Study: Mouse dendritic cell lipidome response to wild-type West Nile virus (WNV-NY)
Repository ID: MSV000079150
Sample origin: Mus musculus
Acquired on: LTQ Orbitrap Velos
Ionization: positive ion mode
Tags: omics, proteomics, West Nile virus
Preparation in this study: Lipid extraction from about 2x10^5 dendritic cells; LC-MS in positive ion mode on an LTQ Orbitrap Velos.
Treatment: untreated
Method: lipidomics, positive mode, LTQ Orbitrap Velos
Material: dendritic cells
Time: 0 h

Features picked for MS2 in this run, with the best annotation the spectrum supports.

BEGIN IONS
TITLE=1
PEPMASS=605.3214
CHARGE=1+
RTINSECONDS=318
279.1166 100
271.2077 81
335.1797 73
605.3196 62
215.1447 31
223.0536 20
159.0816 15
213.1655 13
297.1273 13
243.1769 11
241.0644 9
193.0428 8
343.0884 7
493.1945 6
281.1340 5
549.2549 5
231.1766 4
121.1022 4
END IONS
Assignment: Bis (2,4-di-tert-butylphenyl) pentaerythritol diphosphite, C33H50O6P2, [M+H]+, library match (level 2). SMILES CC(C)(C)c1ccc(OP2OCC3(CO2)COP(Oc2ccc(C(C)(C)C)cc2C(C)(C)C)OC3)c(C(C)(C)C)c1.
Annotated peaks: 159.0816 C11H11O+ | 213.1655 C16H21+ | 215.1447 C15H19O+ | 223.0536 C11H12O3P+ | 243.1769 C17H23O+ | 271.2077 C19H27O+ | 279.1166 C15H20O3P+ | 335.1797 C19H28O3P+ | 605.3196 C33H51O6P2+ (precursor)

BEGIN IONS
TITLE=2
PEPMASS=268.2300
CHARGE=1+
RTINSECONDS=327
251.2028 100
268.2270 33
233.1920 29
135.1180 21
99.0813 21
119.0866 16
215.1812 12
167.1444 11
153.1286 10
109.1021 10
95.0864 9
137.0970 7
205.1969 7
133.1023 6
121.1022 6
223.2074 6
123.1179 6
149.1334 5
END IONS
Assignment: Composition C16H30NO2+; not identified further. Estimated probability 0.99.
Annotated peaks: 95.0864 C7H11+ | 99.0813 C6H11O+ | 109.1021 C8H13+ | 119.0866 C9H11+ | 121.1022 C9H13+ | 123.1179 C9H15+ | 133.1023 C10H13+ | 135.1180 C10H15+ | 137.0970 C9H13O+ | 149.1334 C11H17+ | 153.1286 C10H17O+ | 167.1444 C11H19O+ | 205.1969 C15H25+ (loss of CH5NO2) | 215.1812 C16H23+ (loss of 2 H2O + NH3) | 223.2074 C15H27O+ (loss of CH3NO) | 233.1920 C16H25O+ (loss of H2O + NH3) | 251.2028 C16H27O2+ (loss of NH3) | 268.2270 C16H30NO2+ (precursor)

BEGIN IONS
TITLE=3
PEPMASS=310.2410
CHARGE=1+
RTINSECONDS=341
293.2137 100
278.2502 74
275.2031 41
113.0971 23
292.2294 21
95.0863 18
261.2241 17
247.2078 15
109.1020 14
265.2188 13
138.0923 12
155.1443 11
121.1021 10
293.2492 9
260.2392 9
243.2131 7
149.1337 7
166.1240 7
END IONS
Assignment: Composition C18H32NO3+; not identified further. Estimated probability 1.00.
Annotated peaks: 95.0863 C7H11+ | 109.1020 C8H13+ | 113.0971 C7H13O+ | 121.1021 C9H13+ | 138.0923 C8H12NO+ | 149.1337 C11H17+ | 155.1443 C10H19O+ | 166.1240 C10H16NO+ | 247.2078 C17H27O+ (loss of CH5NO2) | 265.2188 C17H29O2+ (loss of CH3NO) | 275.2031 C18H27O2+ (loss of H2O + NH3) | 292.2294 C18H30NO2+ (loss of H2O) | 293.2137 C18H29O3+ (loss of NH3)

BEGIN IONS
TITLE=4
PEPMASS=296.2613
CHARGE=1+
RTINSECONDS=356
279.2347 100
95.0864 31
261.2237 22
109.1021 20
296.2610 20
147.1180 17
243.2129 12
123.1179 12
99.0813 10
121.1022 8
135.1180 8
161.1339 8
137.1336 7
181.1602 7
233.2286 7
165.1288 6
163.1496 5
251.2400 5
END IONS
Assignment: Composition C18H34NO2+; not identified further. Estimated probability 1.00.
Annotated peaks: 95.0864 C7H11+ | 99.0813 C6H11O+ | 109.1021 C8H13+ | 121.1022 C9H13+ | 123.1179 C9H15+ | 135.1180 C10H15+ | 137.1336 C10H17+ | 147.1180 C11H15+ | 161.1339 C12H17+ | 163.1496 C12H19+ | 165.1288 C11H17O+ | 181.1602 C12H21O+ | 233.2286 C17H29+ (loss of CH5NO2) | 243.2129 C18H27+ (loss of 2 H2O + NH3) | 251.2400 C17H31O+ (loss of CH3NO) | 261.2237 C18H29O+ (loss of H2O + NH3) | 279.2347 C18H31O2+ (loss of NH3) | 296.2610 C18H34NO2+ (precursor)

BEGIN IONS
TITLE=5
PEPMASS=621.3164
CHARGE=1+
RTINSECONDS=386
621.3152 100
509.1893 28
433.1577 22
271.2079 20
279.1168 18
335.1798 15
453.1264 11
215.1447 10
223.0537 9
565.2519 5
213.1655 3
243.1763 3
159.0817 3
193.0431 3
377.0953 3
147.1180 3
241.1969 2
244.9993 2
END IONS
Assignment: Ion C33H51O7P2+, likely [M+H]+ of C33H50O7P2; structure open. Likely class: Benzene and substituted derivatives. Estimated probability 0.96.
Annotated peaks: 147.1180 C11H15+ | 159.0817 C11H11O+ | 213.1655 C16H21+ | 215.1447 C15H19O+ | 223.0537 C11H12O3P+ | 241.1969 C18H25+ | 243.1763 C17H23O+ | 244.9993 C5H11O7P2+ | 271.2079 C19H27O+ | 279.1168 C15H20O3P+ | 335.1798 C19H28O3P+ | 377.0953 C15H23O7P2+ | 433.1577 C19H31O7P2+ | 453.1264 C21H27O7P2+ | 509.1893 C25H35O7P2+ | 565.2519 C29H43O7P2+ (loss of C4H8) | 621.3152 C33H51O7P2+ (precursor)
Candidates for C33H50O7P2 [M+H]+, with the chance of each: CC(C)(C)c1ccc(OP2OCC3(CO2)COP(=O)(Oc2ccc(C(C)(C)C)cc2C(C)(C)C)OC3)c(C(C)(C)C)c1, p=0.30 | CC(C)(C)c1ccc(OP2(=O)OCC3(CO2)COP(=O)(c2ccc(C(C)(C)C)cc2C(C)(C)C)OC3)c(C(C)(C)C)c1 (in silico), p=0.04 | something else, p=0.66

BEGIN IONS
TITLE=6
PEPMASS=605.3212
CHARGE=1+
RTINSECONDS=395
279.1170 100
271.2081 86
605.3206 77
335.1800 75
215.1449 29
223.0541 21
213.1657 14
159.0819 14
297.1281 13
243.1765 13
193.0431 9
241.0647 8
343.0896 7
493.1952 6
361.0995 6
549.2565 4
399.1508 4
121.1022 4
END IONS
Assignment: Neutral formula C33H50O6P2 ([M+H]+); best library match Bis (2,4-di-tert-butylphenyl) pentaerythritol diphosphite, SMILES CC(C)(C)c1ccc(OP2OCC3(CO2)COP(Oc2ccc(C(C)(C)C)cc2C(C)(C)C)OC3)c(C(C)(C)C)c1.
Annotated peaks: 159.0819 C11H11O+ | 213.1657 C16H21+ | 215.1449 C15H19O+ | 223.0541 C11H12O3P+ | 243.1765 C17H23O+ | 271.2081 C19H27O+ | 279.1170 C15H20O3P+ | 335.1800 C19H28O3P+ | 605.3206 C33H51O6P2+ (precursor)

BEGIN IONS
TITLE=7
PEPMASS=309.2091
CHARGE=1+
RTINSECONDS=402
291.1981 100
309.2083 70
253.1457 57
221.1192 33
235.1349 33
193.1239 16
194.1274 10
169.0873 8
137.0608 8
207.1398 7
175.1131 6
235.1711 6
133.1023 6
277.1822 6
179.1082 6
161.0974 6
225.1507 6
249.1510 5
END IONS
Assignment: Composition C18H29O4+; not identified further. Estimated probability 0.98.
Annotated peaks: 133.1023 C10H13+ | 137.0608 C8H9O2+ | 161.0974 C11H13O+ | 169.0873 C9H13O3+ | 175.1131 C12H15O+ | 179.1082 C11H15O2+ | 193.1239 C12H17O2+ | 207.1398 C13H19O2+ | 221.1192 C13H17O3+ (loss of C5H12O) | 225.1507 C13H21O3+ (loss of C5H8O) | 235.1349 C14H19O3+ (loss of C4H10O) | 235.1711 C15H23O2+ (loss of C3H6O2) | 249.1510 C15H21O3+ (loss of C3H8O) | 253.1457 C14H21O4+ (loss of C4H8) | 277.1822 C17H25O3+ (loss of CH4O) | 291.1981 C18H27O3+ (loss of H2O) | 309.2083 C18H29O4+ (precursor)

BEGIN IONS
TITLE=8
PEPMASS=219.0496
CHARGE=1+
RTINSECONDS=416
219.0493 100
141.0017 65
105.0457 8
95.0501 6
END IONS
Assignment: Ion C12H11O2S+, likely [M+H]+ of C12H10O2S; structure open. Likely class: Benzene and substituted derivatives. Estimated probability 0.98.
Annotated peaks: 95.0501 C6H7O+ | 141.0017 C6H5O2S+ (loss of C6H6) | 219.0493 C12H11O2S+ (precursor)
Candidates for C12H10O2S [M+H]+, with the chance of each: Diphenylsulfone, O=S(=O)(c1ccccc1)c1ccccc1, p=0.44 | something else, p=0.56

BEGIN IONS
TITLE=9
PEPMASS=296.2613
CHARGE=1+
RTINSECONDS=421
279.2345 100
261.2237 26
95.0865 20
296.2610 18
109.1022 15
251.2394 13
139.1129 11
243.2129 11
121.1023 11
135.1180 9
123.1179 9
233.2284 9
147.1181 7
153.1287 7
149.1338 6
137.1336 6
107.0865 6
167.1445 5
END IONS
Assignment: Composition C18H34NO2+; not identified further. Estimated probability 1.00.
Annotated peaks: 95.0865 C7H11+ | 107.0865 C8H11+ | 109.1022 C8H13+ | 121.1023 C9H13+ | 123.1179 C9H15+ | 135.1180 C10H15+ | 137.1336 C10H17+ | 139.1129 C9H15O+ | 147.1181 C11H15+ | 149.1338 C11H17+ | 153.1287 C10H17O+ | 167.1445 C11H19O+ | 233.2284 C17H29+ (loss of CH5NO2) | 243.2129 C18H27+ (loss of 2 H2O + NH3) | 251.2394 C17H31O+ (loss of CH3NO) | 261.2237 C18H29O+ (loss of H2O + NH3) | 279.2345 C18H31O2+ (loss of NH3) | 296.2610 C18H34NO2+ (precursor)

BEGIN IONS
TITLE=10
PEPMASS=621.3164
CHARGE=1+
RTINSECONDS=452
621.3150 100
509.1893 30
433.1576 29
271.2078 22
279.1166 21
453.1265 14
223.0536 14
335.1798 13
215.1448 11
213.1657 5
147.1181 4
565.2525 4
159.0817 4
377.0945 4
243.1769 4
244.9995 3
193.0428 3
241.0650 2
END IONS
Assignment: Ion C33H51O7P2+, likely [M+H]+ of C33H50O7P2; structure open. Estimated probability 0.96.
Annotated peaks: 147.1181 C11H15+ | 159.0817 C11H11O+ | 213.1657 C16H21+ | 215.1448 C15H19O+ | 223.0536 C11H12O3P+ | 241.0650 C11H14O4P+ | 243.1769 C17H23O+ | 244.9995 C5H11O7P2+ | 271.2078 C19H27O+ | 279.1166 C15H20O3P+ | 335.1798 C19H28O3P+ | 377.0945 C15H23O7P2+ | 433.1576 C19H31O7P2+ | 453.1265 C21H27O7P2+ | 509.1893 C25H35O7P2+ | 565.2525 C29H43O7P2+ (loss of C4H8) | 621.3150 C33H51O7P2+ (precursor)
Candidates for C33H50O7P2 [M+H]+, with the chance of each: CC(C)(C)c1ccc(OP2OCC3(CO2)COP(=O)(Oc2ccc(C(C)(C)C)cc2C(C)(C)C)OC3)c(C(C)(C)C)c1, p=0.30 | CC(C)(C)c1ccc(OP2(=O)OCC3(CO2)COP(=O)(c2ccc(C(C)(C)C)cc2C(C)(C)C)OC3)c(C(C)(C)C)c1 (in silico), p=0.04 | something else, p=0.66

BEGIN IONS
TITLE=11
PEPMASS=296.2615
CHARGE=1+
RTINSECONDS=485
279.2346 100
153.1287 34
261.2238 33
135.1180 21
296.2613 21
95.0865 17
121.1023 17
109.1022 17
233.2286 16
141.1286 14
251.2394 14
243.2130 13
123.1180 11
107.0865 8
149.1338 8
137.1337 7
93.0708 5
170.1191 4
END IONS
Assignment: Composition C18H34NO2+; not identified further. Estimated probability 0.99.
Annotated peaks: 93.0708 C7H9+ | 95.0865 C7H11+ | 107.0865 C8H11+ | 109.1022 C8H13+ | 121.1023 C9H13+ | 123.1180 C9H15+ | 135.1180 C10H15+ | 137.1337 C10H17+ | 141.1286 C9H17O+ | 149.1338 C11H17+ | 153.1287 C10H17O+ | 170.1191 C9H16NO2+ | 233.2286 C17H29+ (loss of CH5NO2) | 243.2130 C18H27+ (loss of 2 H2O + NH3) | 251.2394 C17H31O+ (loss of CH3NO) | 261.2238 C18H29O+ (loss of H2O + NH3) | 279.2346 C18H31O2+ (loss of NH3) | 296.2613 C18H34NO2+ (precursor)

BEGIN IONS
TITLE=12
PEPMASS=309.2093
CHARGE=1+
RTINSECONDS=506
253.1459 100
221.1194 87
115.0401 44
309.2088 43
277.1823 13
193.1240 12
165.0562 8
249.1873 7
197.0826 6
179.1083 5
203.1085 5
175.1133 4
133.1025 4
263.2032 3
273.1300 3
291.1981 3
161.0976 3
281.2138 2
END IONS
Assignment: Composition C18H29O4+; not identified further. Estimated probability 0.99.
Annotated peaks: 115.0401 C5H7O3+ | 165.0562 C9H9O3+ | 179.1083 C11H15O2+ | 193.1240 C12H17O2+ | 197.0826 C10H13O4+ | 221.1194 C13H17O3+ (loss of C5H12O) | 249.1873 C16H25O2+ (loss of C2H4O2) | 253.1459 C14H21O4+ (loss of C4H8) | 277.1823 C17H25O3+ (loss of CH4O) | 309.2088 C18H29O4+ (precursor)

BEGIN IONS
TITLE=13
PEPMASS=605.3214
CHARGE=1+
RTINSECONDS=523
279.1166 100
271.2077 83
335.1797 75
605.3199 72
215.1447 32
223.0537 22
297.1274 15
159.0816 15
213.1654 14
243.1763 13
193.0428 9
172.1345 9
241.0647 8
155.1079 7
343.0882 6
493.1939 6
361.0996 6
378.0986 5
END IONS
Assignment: Formula C33H50O6P2, ion [M+H]+. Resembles Bis (2,4-di-tert-butylphenyl) pentaerythritol diphosphite (CC(C)(C)c1ccc(OP2OCC3(CO2)COP(Oc2ccc(C(C)(C)C)cc2C(C)(C)C)OC3)c(C(C)(C)C)c1) but not peak for peak; possibly an isomer.
Annotated peaks: 159.0816 C11H11O+ | 213.1654 C16H21+ | 215.1447 C15H19O+ | 223.0537 C11H12O3P+ | 243.1763 C17H23O+ | 271.2077 C19H27O+ | 279.1166 C15H20O3P+ | 335.1797 C19H28O3P+ | 605.3199 C33H51O6P2+ (precursor)

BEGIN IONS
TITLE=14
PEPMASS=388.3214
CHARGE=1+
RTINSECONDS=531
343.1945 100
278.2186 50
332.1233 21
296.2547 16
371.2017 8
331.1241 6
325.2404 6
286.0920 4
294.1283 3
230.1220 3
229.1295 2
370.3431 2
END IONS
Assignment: No confident match or formula.

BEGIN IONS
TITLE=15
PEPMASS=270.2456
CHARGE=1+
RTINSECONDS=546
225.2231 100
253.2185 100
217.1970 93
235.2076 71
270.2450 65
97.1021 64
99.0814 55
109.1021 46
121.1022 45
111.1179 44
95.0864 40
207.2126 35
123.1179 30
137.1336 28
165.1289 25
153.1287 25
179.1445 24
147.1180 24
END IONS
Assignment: Composition C16H32NO2+; not identified further. Estimated probability 0.99.
Annotated peaks: 95.0864 C7H11+ | 97.1021 C7H13+ | 99.0814 C6H11O+ | 109.1021 C8H13+ | 111.1179 C8H15+ | 121.1022 C9H13+ | 123.1179 C9H15+ | 137.1336 C10H17+ | 147.1180 C11H15+ | 153.1287 C10H17O+ | 207.2126 C15H27+ (loss of CH5NO2) | 217.1970 C16H25+ (loss of 2 H2O + NH3) | 225.2231 C15H29O+ (loss of CH3NO) | 235.2076 C16H27O+ (loss of H2O + NH3) | 253.2185 C16H29O2+ (loss of NH3) | 270.2450 C16H32NO2+ (precursor)

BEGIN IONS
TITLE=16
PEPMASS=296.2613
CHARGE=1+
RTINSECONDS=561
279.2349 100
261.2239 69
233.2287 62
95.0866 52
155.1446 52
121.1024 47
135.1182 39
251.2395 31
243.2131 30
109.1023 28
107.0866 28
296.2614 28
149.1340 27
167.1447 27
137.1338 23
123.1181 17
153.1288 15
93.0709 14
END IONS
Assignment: Composition C18H34NO2+; not identified further. Estimated probability 0.99.
Annotated peaks: 93.0709 C7H9+ | 95.0866 C7H11+ | 107.0866 C8H11+ | 109.1023 C8H13+ | 121.1024 C9H13+ | 123.1181 C9H15+ | 135.1182 C10H15+ | 137.1338 C10H17+ | 149.1340 C11H17+ | 153.1288 C10H17O+ | 155.1446 C10H19O+ | 167.1447 C11H19O+ | 233.2287 C17H29+ (loss of CH5NO2) | 243.2131 C18H27+ (loss of 2 H2O + NH3) | 251.2395 C17H31O+ (loss of CH3NO) | 261.2239 C18H29O+ (loss of H2O + NH3) | 279.2349 C18H31O2+ (loss of NH3) | 296.2614 C18H34NO2+ (precursor)

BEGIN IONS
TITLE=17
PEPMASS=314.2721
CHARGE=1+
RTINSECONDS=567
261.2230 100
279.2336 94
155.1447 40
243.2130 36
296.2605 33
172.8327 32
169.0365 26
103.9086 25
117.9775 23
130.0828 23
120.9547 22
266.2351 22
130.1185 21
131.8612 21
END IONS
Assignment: Composition C18H36NO3+; not identified further. Estimated probability 0.99.
Annotated peaks: 155.1447 C10H19O+ | 243.2130 C18H27+ (loss of H9NO3) | 261.2230 C18H29O+ (loss of 2 H2O + NH3) | 279.2336 C18H31O2+ (loss of H2O + NH3) | 296.2605 C18H34NO2+ (loss of H2O)

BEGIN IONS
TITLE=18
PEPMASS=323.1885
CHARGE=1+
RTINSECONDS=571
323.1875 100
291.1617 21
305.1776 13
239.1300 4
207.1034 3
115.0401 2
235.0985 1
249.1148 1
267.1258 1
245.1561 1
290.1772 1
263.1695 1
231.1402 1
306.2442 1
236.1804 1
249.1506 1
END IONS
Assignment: Ion C18H27O5+, likely [M+H]+ of C18H26O5; structure open. Estimated probability 0.91.
Annotated peaks: 115.0401 C5H7O3+ | 207.1034 C12H15O3+ | 235.0985 C13H15O4+ (loss of C5H12O) | 239.1300 C13H19O4+ (loss of C5H8O) | 245.1561 C16H21O2+ (loss of C2H6O3) | 249.1148 C14H17O4+ (loss of C4H10O) | 267.1258 C14H19O5+ (loss of C4H8) | 291.1617 C17H23O4+ (loss of CH4O) | 305.1776 C18H25O4+ (loss of H2O) | 323.1875 C18H27O5+ (precursor)

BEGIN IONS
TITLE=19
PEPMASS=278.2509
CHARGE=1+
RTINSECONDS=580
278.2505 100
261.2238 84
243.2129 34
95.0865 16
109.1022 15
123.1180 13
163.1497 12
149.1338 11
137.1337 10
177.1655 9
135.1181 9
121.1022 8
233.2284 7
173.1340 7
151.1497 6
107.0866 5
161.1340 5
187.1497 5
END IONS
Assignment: Composition C18H32NO+; not identified further. Estimated probability 0.98.
Annotated peaks: 95.0865 C7H11+ | 107.0866 C8H11+ | 109.1022 C8H13+ | 121.1022 C9H13+ | 123.1180 C9H15+ | 135.1181 C10H15+ | 137.1337 C10H17+ | 149.1338 C11H17+ | 151.1497 C11H19+ | 161.1340 C12H17+ | 163.1497 C12H19+ | 177.1655 C13H21+ | 233.2284 C17H29+ (loss of CH3NO) | 243.2129 C18H27+ (loss of H2O + NH3) | 261.2238 C18H29O+ (loss of NH3) | 278.2505 C18H32NO+ (precursor)

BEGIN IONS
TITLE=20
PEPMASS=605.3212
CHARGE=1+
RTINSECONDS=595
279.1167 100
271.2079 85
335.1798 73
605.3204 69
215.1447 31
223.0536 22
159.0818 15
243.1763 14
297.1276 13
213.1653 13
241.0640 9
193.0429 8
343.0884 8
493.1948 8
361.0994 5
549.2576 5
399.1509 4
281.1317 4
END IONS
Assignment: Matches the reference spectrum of Bis (2,4-di-tert-butylphenyl) pentaerythritol diphosphite. Formula C33H50O6P2, ion [M+H]+, structure CC(C)(C)c1ccc(OP2OCC3(CO2)COP(Oc2ccc(C(C)(C)C)cc2C(C)(C)C)OC3)c(C(C)(C)C)c1.
Annotated peaks: 159.0818 C11H11O+ | 213.1653 C16H21+ | 215.1447 C15H19O+ | 223.0536 C11H12O3P+ | 243.1763 C17H23O+ | 271.2079 C19H27O+ | 279.1167 C15H20O3P+ | 335.1798 C19H28O3P+ | 605.3204 C33H51O6P2+ (precursor)

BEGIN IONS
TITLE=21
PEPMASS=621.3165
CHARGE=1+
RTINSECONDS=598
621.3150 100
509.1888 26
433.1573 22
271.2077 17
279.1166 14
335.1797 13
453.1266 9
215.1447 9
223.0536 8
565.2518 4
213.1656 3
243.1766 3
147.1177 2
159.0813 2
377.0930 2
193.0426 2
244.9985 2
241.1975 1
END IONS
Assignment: Ion C33H51O7P2+, likely [M+H]+ of C33H50O7P2; structure open. Likely class: Benzene and substituted derivatives. Estimated probability 0.96.
Annotated peaks: 147.1177 C11H15+ | 159.0813 C11H11O+ | 213.1656 C16H21+ | 215.1447 C15H19O+ | 223.0536 C11H12O3P+ | 241.1975 C18H25+ | 243.1766 C17H23O+ | 244.9985 C5H11O7P2+ | 271.2077 C19H27O+ | 279.1166 C15H20O3P+ | 335.1797 C19H28O3P+ | 377.0930 C15H23O7P2+ | 433.1573 C19H31O7P2+ | 453.1266 C21H27O7P2+ | 509.1888 C25H35O7P2+ | 565.2518 C29H43O7P2+ (loss of C4H8) | 621.3150 C33H51O7P2+ (precursor)
Candidates for C33H50O7P2 [M+H]+, with the chance of each: CC(C)(C)c1ccc(OP2OCC3(CO2)COP(=O)(Oc2ccc(C(C)(C)C)cc2C(C)(C)C)OC3)c(C(C)(C)C)c1, p=0.30 | CC(C)(C)c1ccc(OP2(=O)OCC3(CO2)COP(=O)(c2ccc(C(C)(C)C)cc2C(C)(C)C)OC3)c(C(C)(C)C)c1 (in silico), p=0.04 | something else, p=0.66

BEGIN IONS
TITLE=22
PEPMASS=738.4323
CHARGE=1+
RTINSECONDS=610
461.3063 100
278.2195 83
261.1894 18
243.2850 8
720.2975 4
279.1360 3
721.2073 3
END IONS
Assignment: Best formula C41H52FN9O3 as [M+H]+; not identified further.
Annotated peaks: 261.1894 C14H26FO3+

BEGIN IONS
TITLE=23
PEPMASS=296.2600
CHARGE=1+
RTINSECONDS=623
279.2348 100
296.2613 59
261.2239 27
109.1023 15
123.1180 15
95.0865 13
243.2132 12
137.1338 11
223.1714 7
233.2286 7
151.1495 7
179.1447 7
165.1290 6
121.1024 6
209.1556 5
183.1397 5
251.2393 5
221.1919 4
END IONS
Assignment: Composition C18H34NO2+; not identified further. Estimated probability 1.00.
Annotated peaks: 95.0865 C7H11+ | 109.1023 C8H13+ | 121.1024 C9H13+ | 123.1180 C9H15+ | 137.1338 C10H17+ | 151.1495 C11H19+ | 165.1290 C11H17O+ | 179.1447 C12H19O+ | 183.1397 C11H19O2+ | 209.1556 C13H21O2+ (loss of C5H13N) | 221.1919 C15H25O+ (loss of C3H9NO) | 223.1714 C14H23O2+ (loss of C4H11N) | 233.2286 C17H29+ (loss of CH5NO2) | 243.2132 C18H27+ (loss of 2 H2O + NH3) | 251.2393 C17H31O+ (loss of CH3NO) | 261.2239 C18H29O+ (loss of H2O + NH3) | 279.2348 C18H31O2+ (loss of NH3) | 296.2613 C18H34NO2+ (precursor)

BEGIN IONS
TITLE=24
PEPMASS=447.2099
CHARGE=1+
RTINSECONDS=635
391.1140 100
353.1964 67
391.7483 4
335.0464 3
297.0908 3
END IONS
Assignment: No confident match or formula.

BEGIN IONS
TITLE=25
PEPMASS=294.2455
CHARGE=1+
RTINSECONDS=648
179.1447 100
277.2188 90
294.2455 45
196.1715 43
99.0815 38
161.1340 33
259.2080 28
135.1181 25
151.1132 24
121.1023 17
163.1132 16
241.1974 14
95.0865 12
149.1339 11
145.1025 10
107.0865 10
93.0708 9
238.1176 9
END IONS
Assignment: Composition C18H32NO2+; not identified further. Estimated probability 0.99.
Annotated peaks: 93.0708 C7H9+ | 95.0865 C7H11+ | 99.0815 C6H11O+ | 107.0865 C8H11+ | 121.1023 C9H13+ | 135.1181 C10H15+ | 145.1025 C11H13+ | 149.1339 C11H17+ | 151.1132 C10H15O+ | 161.1340 C12H17+ | 163.1132 C11H15O+ | 179.1447 C12H19O+ | 196.1715 C12H22NO+ (loss of C6H10O) | 241.1974 C18H25+ (loss of 2 H2O + NH3) | 259.2080 C18H27O+ (loss of H2O + NH3) | 277.2188 C18H29O2+ (loss of NH3) | 294.2455 C18H32NO2+ (precursor)

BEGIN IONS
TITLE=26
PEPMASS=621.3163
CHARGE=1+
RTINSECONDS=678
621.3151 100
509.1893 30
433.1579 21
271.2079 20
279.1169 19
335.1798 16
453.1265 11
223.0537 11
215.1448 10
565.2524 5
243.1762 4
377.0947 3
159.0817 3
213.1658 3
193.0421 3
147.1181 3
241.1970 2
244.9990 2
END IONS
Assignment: Ion C33H51O7P2+, likely [M+H]+ of C33H50O7P2; structure open. Likely class: Benzene and substituted derivatives. Estimated probability 0.96.
Annotated peaks: 147.1181 C11H15+ | 159.0817 C11H11O+ | 213.1658 C16H21+ | 215.1448 C15H19O+ | 223.0537 C11H12O3P+ | 241.1970 C18H25+ | 243.1762 C17H23O+ | 244.9990 C5H11O7P2+ | 271.2079 C19H27O+ | 279.1169 C15H20O3P+ | 335.1798 C19H28O3P+ | 377.0947 C15H23O7P2+ | 433.1579 C19H31O7P2+ | 453.1265 C21H27O7P2+ | 509.1893 C25H35O7P2+ | 565.2524 C29H43O7P2+ (loss of C4H8) | 621.3151 C33H51O7P2+ (precursor)
Candidates for C33H50O7P2 [M+H]+, with the chance of each: CC(C)(C)c1ccc(OP2OCC3(CO2)COP(=O)(Oc2ccc(C(C)(C)C)cc2C(C)(C)C)OC3)c(C(C)(C)C)c1, p=0.30 | CC(C)(C)c1ccc(OP2(=O)OCC3(CO2)COP(=O)(c2ccc(C(C)(C)C)cc2C(C)(C)C)OC3)c(C(C)(C)C)c1 (in silico), p=0.04 | something else, p=0.66

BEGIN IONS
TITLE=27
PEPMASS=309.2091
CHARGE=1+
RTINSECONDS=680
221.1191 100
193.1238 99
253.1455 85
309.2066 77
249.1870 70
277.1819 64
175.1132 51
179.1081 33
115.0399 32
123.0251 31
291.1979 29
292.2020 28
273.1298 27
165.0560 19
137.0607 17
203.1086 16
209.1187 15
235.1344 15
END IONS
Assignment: Unknown.

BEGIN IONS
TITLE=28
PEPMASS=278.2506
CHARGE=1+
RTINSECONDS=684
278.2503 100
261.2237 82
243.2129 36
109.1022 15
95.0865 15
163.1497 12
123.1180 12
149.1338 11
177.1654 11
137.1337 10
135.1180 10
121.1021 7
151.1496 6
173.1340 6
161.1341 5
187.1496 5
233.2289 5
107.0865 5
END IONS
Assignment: Composition C18H32NO+; not identified further. Estimated probability 0.98.
Annotated peaks: 95.0865 C7H11+ | 107.0865 C8H11+ | 109.1022 C8H13+ | 121.1021 C9H13+ | 123.1180 C9H15+ | 135.1180 C10H15+ | 137.1337 C10H17+ | 149.1338 C11H17+ | 151.1496 C11H19+ | 161.1341 C12H17+ | 163.1497 C12H19+ | 177.1654 C13H21+ | 233.2289 C17H29+ (loss of CH3NO) | 243.2129 C18H27+ (loss of H2O + NH3) | 261.2237 C18H29O+ (loss of NH3) | 278.2503 C18H32NO+ (precursor)

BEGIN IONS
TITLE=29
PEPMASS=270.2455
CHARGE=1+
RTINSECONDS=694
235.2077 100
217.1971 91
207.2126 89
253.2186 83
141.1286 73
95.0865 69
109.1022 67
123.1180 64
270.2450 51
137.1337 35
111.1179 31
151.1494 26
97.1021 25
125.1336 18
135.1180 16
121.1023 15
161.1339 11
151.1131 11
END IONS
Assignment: Composition C16H32NO2+; not identified further. Estimated probability 0.99.
Annotated peaks: 95.0865 C7H11+ | 97.1021 C7H13+ | 109.1022 C8H13+ | 111.1179 C8H15+ | 121.1023 C9H13+ | 123.1180 C9H15+ | 125.1336 C9H17+ | 135.1180 C10H15+ | 137.1337 C10H17+ | 141.1286 C9H17O+ | 151.1494 C11H19+ | 207.2126 C15H27+ (loss of CH5NO2) | 217.1971 C16H25+ (loss of 2 H2O + NH3) | 235.2077 C16H27O+ (loss of H2O + NH3) | 253.2186 C16H29O2+ (loss of NH3) | 270.2450 C16H32NO2+ (precursor)
